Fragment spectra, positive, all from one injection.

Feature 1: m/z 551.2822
S (above 50% of base peak) | 551.2823 [C27H44NaO10+ (precursor)]
W (below 10%) | 203.0529 [C6H12NaO6+] 259.0792 [C9H16NaO7+] 333.1906 [C16H29O7+] 375.2006 [C16H32NaO8+ loss of C11H12O2] 389.2305 [C21H34NaO5+ loss of C6H10O5]
What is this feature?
Ion C27H44NaO10+, likely [M+Na]+ of C27H44O10; structure open. CE 27.5.
Candidates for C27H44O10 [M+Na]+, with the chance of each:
CCC=CCC1C(=O)C=CC1CCCCCCCC(=O)OCC(O)COC1OC(CO)C(O)C(O)C1O, p=0.19
other, p=0.81

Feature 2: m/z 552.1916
S (above 50% of base peak) | 105.0338 [C7H5O+]
M (10-50%) | 179.0702 [C10H11O3+] 197.0807 [C10H13O4+]
W (below 10%) | 123.0442 [C7H7O2+]
Best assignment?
Ion C22H34NO15+, likely [M+NH4]+ of C22H30O15; structure open. Likely class: Organooxygen compounds. CE 27.5.

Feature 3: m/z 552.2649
S (above 50% of base peak) | 81.0704 [C6H9+]
M (10-50%) | 69.0342 [C4H5O+] 85.0290 [C4H5O2+] 95.0860 [C7H11+] 97.0288 [C5H5O2+] 115.0391 [C5H7O3+] 127.0390 [C6H7O3+] 137.1324 [C10H17+] 145.0494 [C6H9O4+]
W (below 10%) | 67.0549 [C5H7+] 69.0705 [C5H9+] 79.0549 [C6H7+] 81.0342 [C5H5O+] 87.0446 [C4H7O2+] 99.0443 [C5H7O2+] 105.0184 [C3H5O4+] 133.0495 [C5H9O4+] 231.0498 [C9H11O7+]
Identity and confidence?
Ion C24H42NO13+, likely [M+NH4]+ of C24H38O13; structure open. Likely class: Fatty Acyls. CE 27.5.

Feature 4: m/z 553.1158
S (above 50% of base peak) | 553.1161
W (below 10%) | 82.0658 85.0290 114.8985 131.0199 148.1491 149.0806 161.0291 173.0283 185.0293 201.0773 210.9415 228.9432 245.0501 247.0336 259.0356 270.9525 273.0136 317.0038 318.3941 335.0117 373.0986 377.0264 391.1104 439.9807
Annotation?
Unknown. CE 27.5.

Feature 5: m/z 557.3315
S (above 50% of base peak) | 291.2680 [C20H35O+]
M (10-50%) | 55.0551 [C4H7+] 67.0550 [C5H7+] 69.0706 [C5H9+] 81.0705 [C6H9+] 83.0498 [C5H7O+] 83.0862 [C6H11+] 85.0290 [C4H5O2+] 93.0704 [C7H9+] 95.0860 [C7H11+] 107.0859 [C8H11+] 109.1015 [C8H13+] 111.0807 [C7H11O+] 121.1013 [C9H13+] 123.1169 [C9H15+] 137.1324 [C10H17+]
W (below 10%) | 57.0708 [C4H9+] 69.0342 [C4H5O+] 69.9299 70.0659 79.0548 [C6H7+] 105.0185 [C3H5O4+] 105.0703 [C8H9+] 109.0652 [C7H9O+] 119.0857 [C9H11+] 125.0965 [C8H13O+] 127.0391 [C6H7O3+] 133.1012 [C10H13+] 135.1169 [C10H15+] 147.1166 [C11H15+] 149.1324 [C11H17+] 153.1276 [C10H17O+] 165.1277 [C11H17O+] 193.1950 [C14H25+] 217.1954 [C16H25+] 273.2568
Identity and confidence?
Ion formula C29H49O10+; adduct and structure open. CE 27.5.

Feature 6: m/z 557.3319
S (above 50% of base peak) | 291.2679 [C20H35O+]
M (10-50%) | 55.0551 [C4H7+] 67.0550 [C5H7+] 69.0706 [C5H9+] 81.0705 [C6H9+] 83.0497 [C5H7O+] 83.0862 [C6H11+] 85.0290 [C4H5O2+] 93.0704 [C7H9+] 95.0860 [C7H11+] 107.0859 [C8H11+] 109.1015 [C8H13+] 111.0807 [C7H11O+] 121.1013 [C9H13+] 123.1170 [C9H15+] 137.1323 [C10H17+]
W (below 10%) | 57.0707 [C4H9+] 69.0342 [C4H5O+] 79.0548 [C6H7+] 81.0340 [C5H5O+] 87.0083 [C3H3O3+] 97.1016 [C7H13+] 105.0186 [C3H5O4+] 105.0699 [C8H9+] 109.0287 [C6H5O2+] 109.0651 [C7H9O+] 119.0860 [C9H11+] 125.0962 [C8H13O+] 127.0392 [C6H7O3+] 135.1173 [C10H15+] 147.1164 [C11H15+] 149.1327 [C11H17+] 153.1272 [C10H17O+] 165.1274 [C11H17O+] 193.1954 [C14H25+] 273.2570
Annotation?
Ion formula C29H49O10+; adduct and structure open. Likely class: Prenol lipids. CE 27.5.

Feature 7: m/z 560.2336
S (above 50% of base peak) | 149.0233 [C8H5O3+]
M (10-50%) | 57.0707 [C4H9+] 277.1434 [C16H21O4+]
W (below 10%) | 55.0551 [C4H7+] 175.0754 [C11H11O2+] 203.0706 [C12H11O3+] 205.0857 [C12H13O3+]
What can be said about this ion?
Ion C25H38NO13+, likely [M+NH4]+ of C25H34O13; structure open. CE 27.5.

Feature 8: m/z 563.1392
S (above 50% of base peak) | 300.0626 [C16H12O6+•] 315.0859 [C17H15O6+]
W (below 10%) | 168.0052 186.0158
Identity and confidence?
Ion C26H27O14+, likely [M+H]+ of C26H26O14; structure open. Likely class: Isoflavonoids. CE 27.5.

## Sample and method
Organism listed for the study: Opuntia dillenii
Instrument: Q Exactive
Data set: Reference metabolome of Opuntia dillenii, several tissues, redundant spectra removed
